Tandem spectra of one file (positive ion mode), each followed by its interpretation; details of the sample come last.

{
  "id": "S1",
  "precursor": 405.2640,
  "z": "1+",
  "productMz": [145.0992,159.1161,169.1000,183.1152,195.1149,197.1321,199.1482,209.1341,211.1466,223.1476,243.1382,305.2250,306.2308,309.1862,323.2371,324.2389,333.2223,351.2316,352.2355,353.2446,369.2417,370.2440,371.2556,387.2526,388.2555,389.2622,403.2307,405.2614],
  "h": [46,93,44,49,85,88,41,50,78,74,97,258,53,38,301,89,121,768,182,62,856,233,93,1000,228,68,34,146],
  "assignment": ["","","","","","C15H17+","C15H19+","","C16H19+","","","C23H29+","","","","","","","","","C24H33O3+ (loss of 2 H2O)","","","","","","","precursor"]
}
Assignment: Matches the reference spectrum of 3a-7,12-diketo-cholanic-acid. Formula C24H36O5, ion [M+H]+, structure CC(CCC(=O)O)C1CCC2C3C(=O)CC4CC(O)CCC4(C)C3CC(=O)C12C. Compound class: Steroids and steroid derivatives. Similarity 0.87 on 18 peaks. Observed at 246 s.

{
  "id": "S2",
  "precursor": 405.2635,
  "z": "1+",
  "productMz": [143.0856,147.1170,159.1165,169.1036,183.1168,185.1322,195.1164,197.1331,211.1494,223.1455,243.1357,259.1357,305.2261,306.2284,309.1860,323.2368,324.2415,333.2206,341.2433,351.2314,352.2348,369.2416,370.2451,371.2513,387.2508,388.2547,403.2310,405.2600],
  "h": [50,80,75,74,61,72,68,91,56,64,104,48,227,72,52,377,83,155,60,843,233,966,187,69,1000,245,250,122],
  "assignment": ["","","","","","C14H17+","C15H15+","","","","","","","","","","","C24H29O+ (loss of H8O4)","","C24H31O2+ (loss of 3 H2O)","","C24H33O3+ (loss of 2 H2O)","","","C24H35O4+ (loss of H2O)","","","precursor"]
}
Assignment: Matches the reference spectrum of 3a-7,12-diketo-cholanic-acid. Formula C24H36O5, ion [M+H]+, structure CC(CCC(=O)O)C1CCC2C3C(=O)CC4CC(O)CCC4(C)C3CC(=O)C12C. A positional isomer or stereoisomer could give the same spectrum. Compound class: Lipids and lipid-like molecules / Steroids and steroid derivatives. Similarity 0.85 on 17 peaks. Observed at 247 s.

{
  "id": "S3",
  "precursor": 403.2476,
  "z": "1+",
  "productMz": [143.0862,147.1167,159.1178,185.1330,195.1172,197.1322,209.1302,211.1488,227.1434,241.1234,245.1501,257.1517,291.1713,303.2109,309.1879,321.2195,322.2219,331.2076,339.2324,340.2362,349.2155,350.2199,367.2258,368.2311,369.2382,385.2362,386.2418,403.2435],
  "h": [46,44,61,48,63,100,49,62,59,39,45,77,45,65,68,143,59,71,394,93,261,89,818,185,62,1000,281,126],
  "assignment": ["","C11H15+","","","","C15H17+","","","","","","C17H21O2+","","","","C23H29O+ (loss of CH6O4)","","","","","C24H29O2+ (loss of 3 H2O)","","C24H31O3+ (loss of 2 H2O)","","","C24H33O4+ (loss of H2O)","","precursor"]
}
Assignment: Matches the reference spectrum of Dehydrocholic acid. Formula C24H34O5, ion [M+H]+, structure CC(CCC(=O)O)C1CCC2C3C(=O)CC4CC(=O)CCC4(C)C3CC(=O)C12C. Belongs to Lipids and lipid-like molecules / Steroids and steroid derivatives. Observed at 251 s.

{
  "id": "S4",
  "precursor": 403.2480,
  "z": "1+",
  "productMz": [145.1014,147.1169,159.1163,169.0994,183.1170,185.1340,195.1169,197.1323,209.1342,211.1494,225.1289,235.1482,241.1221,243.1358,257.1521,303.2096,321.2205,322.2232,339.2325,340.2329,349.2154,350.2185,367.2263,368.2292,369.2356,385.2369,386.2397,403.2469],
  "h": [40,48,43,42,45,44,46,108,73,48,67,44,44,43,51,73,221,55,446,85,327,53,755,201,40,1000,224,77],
  "assignment": ["C11H13+","C11H15+","C12H15+","","C14H15+","","C15H15+","C15H17+","","","","","C16H17O2+","","C17H21O2+","C23H27+","C23H29O+ (loss of CH6O4)","","","","C24H29O2+ (loss of 3 H2O)","","C24H31O3+ (loss of 2 H2O)","","","C24H33O4+ (loss of H2O)","","precursor"]
}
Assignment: Neutral formula C24H34O5 ([M+H]+); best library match Dehydrocholic acid, SMILES CC(CCC(=O)O)C1CCC2C3C(=O)CC4CC(=O)CCC4(C)C3CC(=O)C12C. (Steroids and steroid derivatives). Observed at 251 s.

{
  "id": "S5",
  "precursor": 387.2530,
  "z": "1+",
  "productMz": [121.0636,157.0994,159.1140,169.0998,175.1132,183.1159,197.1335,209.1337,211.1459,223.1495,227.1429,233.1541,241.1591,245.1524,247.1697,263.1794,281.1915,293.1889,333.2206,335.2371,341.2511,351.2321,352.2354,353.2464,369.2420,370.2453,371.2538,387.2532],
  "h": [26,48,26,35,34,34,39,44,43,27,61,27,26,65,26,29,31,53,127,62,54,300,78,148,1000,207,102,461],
  "assignment": ["","","","","","","","","","","C16H19O+","","","C16H21O2+","","","","C21H25O+ (loss of C3H10O3)","C24H29O+ (loss of 3 H2O)","","","","","","C24H33O3+ (loss of H2O)","","","precursor"]
}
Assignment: Ion formula C24H35O4+; adduct and structure open. Class: Steroids and steroid derivatives. Observed at 258 s.
Possible structures for C24H34O4 [M+H]+ (probability): 3,12-Dioxo-5beta-chol-14-en-24-oic Acid, CC(CCC(=O)O)C1CC=C2C3CCC4CC(=O)CCC4(C)C3CC(=O)C21C: 0.12; something else: 0.88

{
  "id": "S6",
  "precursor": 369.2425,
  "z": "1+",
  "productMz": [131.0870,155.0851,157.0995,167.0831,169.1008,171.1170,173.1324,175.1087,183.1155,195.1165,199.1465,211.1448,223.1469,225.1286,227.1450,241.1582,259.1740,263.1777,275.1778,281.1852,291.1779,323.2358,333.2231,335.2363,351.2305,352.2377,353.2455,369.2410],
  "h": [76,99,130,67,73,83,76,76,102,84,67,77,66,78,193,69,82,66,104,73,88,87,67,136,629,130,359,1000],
  "assignment": ["","C12H11+","","","C13H13+","C13H15+","C13H17+","","C14H15+","C15H15+","C15H19+","","C17H19+","","","C17H21O+","","C20H23+","C21H23+ (loss of C3H10O3)","","","C23H31O+ (loss of CH2O2)","","","C24H31O2+ (loss of H2O)","C24H32O2+•","","precursor"]
}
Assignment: Ion formula C24H33O3+; adduct and structure open. Observed at 259 s.

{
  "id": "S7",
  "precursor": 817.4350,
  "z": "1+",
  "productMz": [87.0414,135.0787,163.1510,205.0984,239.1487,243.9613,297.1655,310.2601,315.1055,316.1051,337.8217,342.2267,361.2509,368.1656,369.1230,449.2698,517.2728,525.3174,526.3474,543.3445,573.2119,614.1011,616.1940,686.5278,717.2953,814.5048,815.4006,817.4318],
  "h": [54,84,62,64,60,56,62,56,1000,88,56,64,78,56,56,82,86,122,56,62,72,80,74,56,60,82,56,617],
  "assignment": ["","","","","C10H23O6+","","C14H26NaO5+","","C14H19O8+","","","","C26H33O+","","","C20H42NaO9+","","","","","C24H38NaO14+","","","","","","","precursor"]
}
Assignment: Ion formula C42H66NaO14+; adduct and structure open. Observed at 270 s.

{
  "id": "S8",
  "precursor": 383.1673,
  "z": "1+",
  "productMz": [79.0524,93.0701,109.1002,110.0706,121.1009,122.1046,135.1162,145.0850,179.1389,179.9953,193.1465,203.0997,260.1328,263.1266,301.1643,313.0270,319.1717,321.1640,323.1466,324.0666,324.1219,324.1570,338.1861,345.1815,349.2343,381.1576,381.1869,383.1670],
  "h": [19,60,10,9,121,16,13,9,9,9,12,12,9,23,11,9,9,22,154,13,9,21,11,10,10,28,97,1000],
  "assignment": ["","C7H9+","C8H13+","","C9H13+","","C10H15+","C7H13O3+","","","","","","C15H19O4+","","","","","C17H23O6+ (loss of H5NaO2)","","","","","","","","","precursor"]
}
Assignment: Likely formula C17H28O8 ([M+Na]+, ion C17H28NaO8+). Class: Carboxylic acids and derivatives. Observed at 274 s.
Possible structures for C17H28O8 [M+Na]+ (probability): 4,6,8-triacetyloxynonan-2-yl acetate, CC(=O)OC(C)CC(CC(CC(C)OC(C)=O)OC(C)=O)OC(C)=O: 0.30; [5-acetyloxy-3,3-bis(2-acetyloxyethyl)pentyl] acetate, CC(=O)OCCC(CCOC(C)=O)(CCOC(C)=O)CCOC(C)=O: 0.20; [(2R,3R,4R,5S)-3,4,5-triacetyloxynonan-2-yl] acetate, CCCCC(OC(C)=O)C(OC(C)=O)C(OC(C)=O)C(C)OC(C)=O: 0.07; [(2S,3S,4R)-2,3,4-triacetyloxynonyl] acetate, CCCCCC(OC(C)=O)C(OC(C)=O)C(COC(C)=O)OC(C)=O: 0.04; something else: 0.39

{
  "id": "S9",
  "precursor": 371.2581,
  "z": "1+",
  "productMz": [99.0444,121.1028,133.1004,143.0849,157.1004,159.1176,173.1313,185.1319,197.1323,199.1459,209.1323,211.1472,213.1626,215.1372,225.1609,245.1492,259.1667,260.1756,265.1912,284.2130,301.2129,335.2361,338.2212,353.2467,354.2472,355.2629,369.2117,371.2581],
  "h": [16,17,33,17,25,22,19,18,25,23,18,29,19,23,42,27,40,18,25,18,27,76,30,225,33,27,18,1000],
  "assignment": ["C5H7O2+","","C10H13+","C11H11+","C12H13+","","C13H17+","C14H17+","C15H17+","","C16H17+","C16H19+","C16H21+","","","","","","","","","C24H31O+ (loss of 2 H2O)","","C24H33O2+ (loss of H2O)","","","","precursor"]
}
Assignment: Ion formula C24H35O3+; adduct and structure open. Possibly formed in the source. Observed at 276 s.

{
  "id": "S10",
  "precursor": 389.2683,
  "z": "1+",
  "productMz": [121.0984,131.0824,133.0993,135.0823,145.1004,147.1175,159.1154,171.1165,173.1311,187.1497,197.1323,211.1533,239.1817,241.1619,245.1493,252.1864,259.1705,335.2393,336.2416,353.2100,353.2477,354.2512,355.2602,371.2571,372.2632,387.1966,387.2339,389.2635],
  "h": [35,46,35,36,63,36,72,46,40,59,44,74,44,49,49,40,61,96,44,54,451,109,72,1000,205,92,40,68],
  "assignment": ["","","","","C11H13+","","C12H15+","C13H15+","","","C15H17+","","","","","","","","","","","","","C24H35O3+ (loss of H2O)","","","","precursor"]
}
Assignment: Ion formula C24H37O4+; adduct and structure open. Class: Steroids and steroid derivatives. Observed at 276 s.
Possible structures (probability): 3beta-Hydroxy-11-oxo-5beta-chol-8-en-24-oic Acid, CC(CCC(=O)O)C1CCC2C3=C(C(=O)CC21C)C1(C)CCC(O)CC1CC3 as [M+H]+: 0.04; 3,12-Diketocholanic acid, CC(CCC(=O)O)C1CCC2C3CCC4CC(=O)CCC4(C)C3CC(=O)C12C as [M+H]+: 0.04; 3beta,7alpha,12alpha-Trihydroxychol-5-en-24-oic Acid, CC(CCC(=O)O)C1CCC2C3C(O)C=C4CC(O)CCC4(C)C3CC(O)C12C as [M+H-H2O]+: 0.03; something else: 0.89

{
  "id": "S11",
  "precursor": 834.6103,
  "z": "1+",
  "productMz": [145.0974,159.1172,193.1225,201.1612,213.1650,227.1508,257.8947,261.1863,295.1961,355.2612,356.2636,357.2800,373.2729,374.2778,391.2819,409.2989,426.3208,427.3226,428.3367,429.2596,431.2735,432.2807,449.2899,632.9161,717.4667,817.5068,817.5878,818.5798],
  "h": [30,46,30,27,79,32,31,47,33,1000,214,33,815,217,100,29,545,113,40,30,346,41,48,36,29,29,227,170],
  "assignment": ["","","","","","","","","","C24H35O2+","","","C24H37O3+","","C24H39O4+","","C24H44NO5+","","","","","","","","","","",""]
}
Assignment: Ion formula C48H84NO10+; adduct and structure open. Class: Steroids and steroid derivatives. Observed at 279 s.

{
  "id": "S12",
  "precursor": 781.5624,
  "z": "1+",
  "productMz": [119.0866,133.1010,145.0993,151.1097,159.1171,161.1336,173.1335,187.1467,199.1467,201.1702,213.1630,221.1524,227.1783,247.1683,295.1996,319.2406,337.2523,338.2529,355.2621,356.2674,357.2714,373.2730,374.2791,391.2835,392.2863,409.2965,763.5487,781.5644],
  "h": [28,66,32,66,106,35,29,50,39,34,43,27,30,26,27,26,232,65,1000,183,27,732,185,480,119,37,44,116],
  "assignment": ["","C10H13+","","","C12H15+","","","C14H19+","","","C16H21+","","","","","","","","C24H35O2+","","","C24H37O3+","","C24H39O4+","","","C48H75O7+ (loss of H2O)","precursor"]
}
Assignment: Ion formula C48H77O8+; adduct and structure open. Class: Steroids and steroid derivatives. Observed at 295 s.

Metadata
Sample origin: Homo sapiens
Mass spectrometer: maXis
Preparation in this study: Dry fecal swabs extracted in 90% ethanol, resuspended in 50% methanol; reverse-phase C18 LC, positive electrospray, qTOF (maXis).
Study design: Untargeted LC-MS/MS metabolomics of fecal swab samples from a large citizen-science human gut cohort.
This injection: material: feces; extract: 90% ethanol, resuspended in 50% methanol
Dataset: AmericanGut3K dataset
Repository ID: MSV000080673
